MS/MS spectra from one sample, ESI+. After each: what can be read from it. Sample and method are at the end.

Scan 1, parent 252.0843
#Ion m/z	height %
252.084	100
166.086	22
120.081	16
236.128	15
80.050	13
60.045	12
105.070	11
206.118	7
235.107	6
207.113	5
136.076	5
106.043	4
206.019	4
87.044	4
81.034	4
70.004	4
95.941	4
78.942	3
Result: Composition C10H15NNaO5+; not identified further. Likely class: Carboxylic acids and derivatives. Another ion of the same compound would help confirm this. Confidence 0.98. Observed at 52 s.
Peak assignments: m/z 252.084 precursor; m/z 166.086 C9H12NO2+; m/z 136.076 C8H10NO+; m/z 120.081 C8H10N+; m/z 105.070 C8H9+; m/z 87.044 C4H7O2+; m/z 81.034 C5H5O+; m/z 80.050 C5H6N+; m/z 60.045 C2H6NO+

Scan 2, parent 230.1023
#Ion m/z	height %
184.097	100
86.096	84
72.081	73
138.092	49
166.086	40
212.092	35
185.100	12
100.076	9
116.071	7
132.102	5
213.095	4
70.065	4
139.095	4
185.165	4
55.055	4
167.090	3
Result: Composition C10H16NO5+; not identified further. Confidence 1.00. Observed at 53 s.
Peak assignments: m/z 212.092 C10H14NO4+; m/z 184.097 C9H14NO3+; m/z 166.086 C9H12NO2+; m/z 138.092 C8H12NO+; m/z 132.102 C6H14NO2+; m/z 116.071 C5H10NO2+; m/z 100.076 C5H10NO+; m/z 86.096 C5H12N+; m/z 72.081 C4H10N+; m/z 70.065 C4H8N+

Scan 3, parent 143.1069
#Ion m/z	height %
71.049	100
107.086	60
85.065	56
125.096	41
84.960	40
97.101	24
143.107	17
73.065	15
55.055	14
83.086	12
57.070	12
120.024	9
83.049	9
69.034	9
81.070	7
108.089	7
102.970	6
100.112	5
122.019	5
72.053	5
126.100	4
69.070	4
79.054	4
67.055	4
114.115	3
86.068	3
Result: Composition C8H15O2+; not identified further. Confidence 1.00. Observed at 54 s.
Peak assignments: m/z 143.107 precursor; m/z 125.096 C8H13O+; m/z 107.086 C8H11+; m/z 97.101 C7H13+; m/z 85.065 C5H9O+; m/z 83.086 C6H11+; m/z 83.049 C5H7O+; m/z 81.070 C6H9+; m/z 73.065 C4H9O+; m/z 71.049 C4H7O+; m/z 69.070 C5H9+; m/z 69.034 C4H5O+; m/z 57.070 C4H9+; m/z 55.055 C4H7+

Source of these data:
Species: Homo sapiens
MS platform: Q Exactive
Material: stool
Method: positive mode, Q Exactive
Clinical group: schizophrenia
Project: Schizophrenia and aging study
Repository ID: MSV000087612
